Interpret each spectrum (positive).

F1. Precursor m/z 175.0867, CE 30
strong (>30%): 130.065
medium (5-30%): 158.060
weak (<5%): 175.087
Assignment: Likely formula C10H10N2O ([M+H]+, ion C10H11N2O+). (p = 0.99). RT 1.2 min.
Candidates for C10H10N2O [M+H]+, with the chance of each: 0.30 indole-3-acetamide, NC(=O)Cc1c[nH]c2ccccc12; 0.70 something else
Assigned peaks: 175.087: C10H11N2O+ precursor; 158.060: C10H8NO+ loss of NH3; 130.065: C9H8N+ loss of CH3NO

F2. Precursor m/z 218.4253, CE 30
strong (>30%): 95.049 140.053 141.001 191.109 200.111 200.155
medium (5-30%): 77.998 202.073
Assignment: No annotation. RT 1.3 min.

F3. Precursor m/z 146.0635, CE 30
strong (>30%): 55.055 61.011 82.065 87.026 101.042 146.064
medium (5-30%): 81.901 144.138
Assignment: Ion formula C6H12NOS+; adduct and structure open. (p = 1.00). RT 1.3 min.
Assigned peaks: 146.064: C6H12NOS+ precursor; 101.042: C5H9S+ loss of CH3NO; 87.026: C4H7S+ loss of C2H5NO; 82.065: C5H8N+ loss of CH4OS; 61.011: C2H5S+ loss of C4H7NO; 55.055: C4H7+ loss of C2H5NOS

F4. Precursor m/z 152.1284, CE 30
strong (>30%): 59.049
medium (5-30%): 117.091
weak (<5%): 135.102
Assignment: Likely formula C6H14O3 ([M+NH4]+, ion C6H18NO3+). (p = 0.92). RT 1.3 min.
Candidates for C6H14O3 [M+NH4]+, with the chance of each: 0.12 poly(propylene glycol) macromolecule, CC(O)COC(C)CO; 0.12 1,1'-oxydi-2-propanol, CC(O)COCC(C)O; 0.04 3-(3-hydroxypropoxy)propan-1-ol, OCCCOCCCO; 0.72 something else
Assigned peaks: 117.091: C6H13O2+ loss of H2O + NH3; 59.049: C3H7O+ loss of C3H11NO2

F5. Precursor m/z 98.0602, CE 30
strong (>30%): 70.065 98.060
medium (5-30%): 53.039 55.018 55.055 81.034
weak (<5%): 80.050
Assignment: Ion formula C5H8NO+; adduct and structure open. May be an in-source fragment. (p = 1.00). RT 1.3 min.
Assigned peaks: 98.060: C5H8NO+ precursor; 81.034: C5H5O+ loss of NH3; 80.050: C5H6N+ loss of H2O; 70.065: C4H8N+ loss of CO; 55.055: C4H7+ loss of HNCO; 55.018: C3H3O+ loss of C2H5N; 53.039: C4H5+ loss of CH3NO

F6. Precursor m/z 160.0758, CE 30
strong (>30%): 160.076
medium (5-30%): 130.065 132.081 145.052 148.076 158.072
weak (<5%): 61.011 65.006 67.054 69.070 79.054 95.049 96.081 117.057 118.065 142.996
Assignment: Ion formula C10H10NO+; adduct and structure open. (p = 1.00). RT 1.3 min.
Assigned peaks: 145.052: C9H7NO+•; 132.081: C9H10N+ loss of CO; 130.065: C9H8N+ loss of CH2O; 118.065: C8H8N+ loss of C2H2O; 117.057: C8H7N+•; 95.049: C6H7O+ loss of C4H3N; 67.054: C5H7+ loss of C5H3NO

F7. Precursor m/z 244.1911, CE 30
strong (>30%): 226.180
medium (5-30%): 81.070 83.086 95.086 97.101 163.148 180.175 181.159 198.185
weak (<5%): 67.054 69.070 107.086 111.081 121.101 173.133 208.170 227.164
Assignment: Likely formula C13H25NO3 ([M+H]+, ion C13H26NO3+). (p = 0.99). RT 1.3 min.
Candidates for C13H25NO3 [M+H]+, with the chance of each: 0.21 13-amino-13-oxotridecanoic acid, NC(=O)CCCCCCCCCCCC(=O)O (in silico); 0.79 something else
Assigned peaks: 226.180: C13H24NO2+ loss of H2O; 198.185: C12H24NO+ loss of CH2O2; 181.159: C12H21O+ loss of CH5NO2; 180.175: C12H22N+ loss of CH2O2 + H2O; 173.133: C13H17+ loss of H9NO3; 163.148: C12H19+ loss of CH7NO3; 97.101: C7H13+; 95.086: C7H11+; 83.086: C6H11+; 81.070: C6H9+

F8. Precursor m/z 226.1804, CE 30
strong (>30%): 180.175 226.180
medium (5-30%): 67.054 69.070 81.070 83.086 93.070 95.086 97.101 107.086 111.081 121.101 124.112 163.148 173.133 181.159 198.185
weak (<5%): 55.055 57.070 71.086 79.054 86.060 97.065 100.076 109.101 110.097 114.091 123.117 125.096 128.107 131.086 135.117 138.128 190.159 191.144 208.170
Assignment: Ion formula C13H24NO2+; adduct and structure open. (p = 1.00). RT 1.3 min.
Assigned peaks: 226.180: C13H24NO2+ precursor; 208.170: C13H22NO+ loss of H2O; 198.185: C12H24NO+ loss of CO; 191.144: C13H19O+ loss of H2O + NH3; 190.159: C13H20N+ loss of 2 H2O; 181.159: C12H21O+ loss of CH3NO; 180.175: C12H22N+ loss of CH2O2; 173.133: C13H17+ loss of 2 H2O + NH3; 163.148: C12H19+ loss of CH5NO2; 138.128: C9H16N+ loss of C4H8O2; 135.117: C10H15+ loss of C3H9NO2; 131.086: C10H11+ loss of C3H13NO2; 128.107: C7H14NO+ loss of C6H10O; 125.096: C8H13O+; 124.112: C8H14N+; 123.117: C9H15+; 121.101: C9H13+; 114.091: C6H12NO+; 111.081: C7H11O+; 110.097: C7H12N+; 109.101: C8H13+; 107.086: C8H11+; 100.076: C5H10NO+; 97.101: C7H13+; 97.065: C6H9O+; 95.086: C7H11+; 93.070: C7H9+; 86.060: C4H8NO+; 83.086: C6H11+; 81.070: C6H9+; 79.054: C6H7+; 71.086: C5H11+; 69.070: C5H9+; 67.054: C5H7+; 57.070: C4H9+; 55.055: C4H7+

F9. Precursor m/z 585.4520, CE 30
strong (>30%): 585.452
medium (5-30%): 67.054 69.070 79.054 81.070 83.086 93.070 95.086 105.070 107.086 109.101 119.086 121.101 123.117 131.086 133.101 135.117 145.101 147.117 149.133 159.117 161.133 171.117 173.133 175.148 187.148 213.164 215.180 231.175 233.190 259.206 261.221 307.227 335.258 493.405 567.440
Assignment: Ion formula C37H61O5+; adduct and structure open. (p = 0.97). RT 1.3 min.
Assigned peaks: 585.452: C37H61O5+ precursor; 567.440: C37H59O4+ loss of H2O; 493.405: C34H53O2+ loss of C3H8O3; 335.258: C21H35O3+; 307.227: C19H31O3+; 261.221: C18H29O+; 259.206: C18H27O+; 233.190: C16H25O+; 231.175: C16H23O+; 215.180: C16H23+; 213.164: C16H21+; 187.148: C14H19+; 175.148: C13H19+; 173.133: C13H17+; 171.117: C13H15+; 161.133: C12H17+; 159.117: C12H15+; 149.133: C11H17+; 147.117: C11H15+; 145.101: C11H13+; 135.117: C10H15+; 133.101: C10H13+; 131.086: C10H11+; 123.117: C9H15+; 121.101: C9H13+; 119.086: C9H11+; 109.101: C8H13+; 107.086: C8H11+; 105.070: C8H9+; 95.086: C7H11+; 93.070: C7H9+; 83.086: C6H11+; 81.070: C6H9+; 79.054: C6H7+; 69.070: C5H9+; 67.054: C5H7+

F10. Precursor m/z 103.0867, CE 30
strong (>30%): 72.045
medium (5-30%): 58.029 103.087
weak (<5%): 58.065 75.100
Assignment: Likely formula C4H10N2O ([M+H]+, ion C4H11N2O+). (p = 0.99). RT 1.3 min.
Candidates for C4H10N2O [M+H]+, with the chance of each: 0.22 Trimethylurea, CNC(=O)N(C)C; 0.78 something else
Assigned peaks: 103.087: C4H11N2O+ precursor; 72.045: C3H6NO+ loss of CH5N; 58.029: C2H4NO+ loss of C2H7N

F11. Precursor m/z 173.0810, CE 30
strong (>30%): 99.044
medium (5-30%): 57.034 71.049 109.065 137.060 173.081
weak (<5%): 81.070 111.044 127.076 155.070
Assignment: Ion formula C8H13O4+; adduct and structure open. (p = 1.00). RT 1.3 min.
Assigned peaks: 173.081: C8H13O4+ precursor; 137.060: C8H9O2+ loss of 2 H2O; 127.076: C7H11O2+ loss of CH2O2; 109.065: C7H9O+ loss of CH2O2 + H2O; 99.044: C5H7O2+ loss of C3H6O2; 71.049: C4H7O+; 57.034: C3H5O+

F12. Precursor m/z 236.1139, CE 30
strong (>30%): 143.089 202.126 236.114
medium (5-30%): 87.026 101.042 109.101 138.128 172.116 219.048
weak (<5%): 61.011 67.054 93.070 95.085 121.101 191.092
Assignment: Likely formula C10H21NOS2 ([M+H]+, ion C10H22NOS2+). (p = 0.74). RT 1.3 min.
Candidates for C10H21NOS2 [M+H]+, with the chance of each: 0.07 9-[(methylthio)nonyl]thiohydroximic acid, CSCCCCCCCCC(S)=NO; 0.04 C[S+]([O-])CCCCCCCCNC=S (in silico); 0.89 something else
Assigned peaks: 236.114: C10H22NOS2+ precursor; 202.126: C10H20NOS+ loss of H2S; 191.092: C9H19S2+ loss of CH3NO; 172.116: C9H18NS+ loss of CH4OS; 143.089: C8H15S+ loss of C2H7NOS; 138.128: C9H16N+ loss of CH6OS2; 109.101: C8H13+; 101.042: C5H9S+; 87.026: C4H7S+; 67.054: C5H7+; 61.011: C2H5S+

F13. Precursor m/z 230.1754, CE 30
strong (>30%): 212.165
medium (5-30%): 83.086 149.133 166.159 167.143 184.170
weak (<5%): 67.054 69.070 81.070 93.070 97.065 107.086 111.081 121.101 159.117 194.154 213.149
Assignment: Likely formula C12H23NO3 ([M+H]+, ion C12H24NO3+). Class: Fatty Acyls. (p = 0.98). RT 1.3 min.
Candidates for C12H23NO3 [M+H]+, with the chance of each: 0.21 12-amino-12-oxododecanoic acid, NC(=O)CCCCCCCCCCC(=O)O (in silico); 0.79 something else
Assigned peaks: 212.165: C12H22NO2+ loss of H2O; 184.170: C11H22NO+ loss of CH2O2; 167.143: C11H19O+ loss of CH5NO2; 166.159: C11H20N+ loss of CH2O2 + H2O; 149.133: C11H17+ loss of CH7NO3; 83.086: C6H11+; 81.070: C6H9+; 69.070: C5H9+

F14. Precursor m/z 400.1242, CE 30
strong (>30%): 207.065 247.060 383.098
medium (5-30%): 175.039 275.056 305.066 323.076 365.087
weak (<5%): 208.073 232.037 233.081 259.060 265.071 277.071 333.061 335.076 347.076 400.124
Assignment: Likely formula C17H18O10 ([M+NH4]+, ion C17H22NO10+). (p = 0.93). RT 1.3 min.
Assigned peaks: 400.124: C17H22NO10+ precursor; 383.098: C17H19O10+ loss of NH3; 365.087: C17H17O9+ loss of H2O + NH3; 347.076: C17H15O8+ loss of 2 H2O + NH3; 335.076: C16H15O8+ loss of CH7NO2; 323.076: C15H15O8+ loss of C2H7NO2; 305.066: C15H13O7+ loss of C2H9NO3; 275.056: C14H11O6+; 247.060: C13H11O5+; 207.065: C11H11O4+; 175.039: C10H7O3+

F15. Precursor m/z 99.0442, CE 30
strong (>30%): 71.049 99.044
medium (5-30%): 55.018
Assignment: Ion formula C5H7O2+; adduct and structure open. (p = 1.00). RT 1.3 min.
Assigned peaks: 99.044: C5H7O2+ precursor; 71.049: C4H7O+ loss of CO; 55.018: C3H3O+ loss of C2H4O

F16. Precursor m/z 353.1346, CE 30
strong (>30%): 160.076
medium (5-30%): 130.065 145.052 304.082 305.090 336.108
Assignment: Ion formula C16H21N2O7+; adduct and structure open. (p = 1.00). RT 1.3 min.
Assigned peaks: 336.108: C16H18NO7+ loss of NH3; 304.082: C15H14NO6+ loss of CH7NO; 160.076: C10H10NO+; 130.065: C9H8N+

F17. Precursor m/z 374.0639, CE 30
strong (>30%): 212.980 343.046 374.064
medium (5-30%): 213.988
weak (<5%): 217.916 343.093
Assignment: Ion formula C16H17KNO7+; adduct and structure open. Another ion of the same compound would help confirm this. (p = 0.97). RT 1.3 min.
Assigned peaks: 374.064: C16H17KNO7+ precursor; 343.046: C15H14KNO6+•; 212.980: C6H6KO6+

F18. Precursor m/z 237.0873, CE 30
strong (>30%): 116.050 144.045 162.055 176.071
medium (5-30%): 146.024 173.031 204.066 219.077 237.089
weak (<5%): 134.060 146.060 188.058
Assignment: Likely formula C11H12N2O4 ([M+H]+, ion C11H13N2O4+). (p = 0.98). RT 1.4 min.
Candidates for C11H12N2O4 [M+H]+, with the chance of each: 0.18 2-[(3S)-2,3-dihydroxy-4-methoxyindol-3-yl]acetamide, COc1cccc2c1C(O)(CC(N)=O)C(O)=N2; 0.06 CON1C(=O)C(O)(CC(N)=O)c2ccccc21 (in silico); 0.76 something else
Assigned peaks: 237.089: C11H13N2O4+ precursor; 219.077: C11H11N2O3+ loss of H2O; 176.071: C10H10NO2+ loss of CH3NO2; 162.055: C9H8NO2+ loss of C2H5NO2; 144.045: C9H6NO+ loss of C2H7NO3; 116.050: C8H6N+

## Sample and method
Source: Arabidopsis thaliana
Instrument: Thermo Q Exactive HF hybrid Orbitrap
Sample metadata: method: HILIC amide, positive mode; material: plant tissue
Title: Arabidopsis Nit1 knockout metabolomics
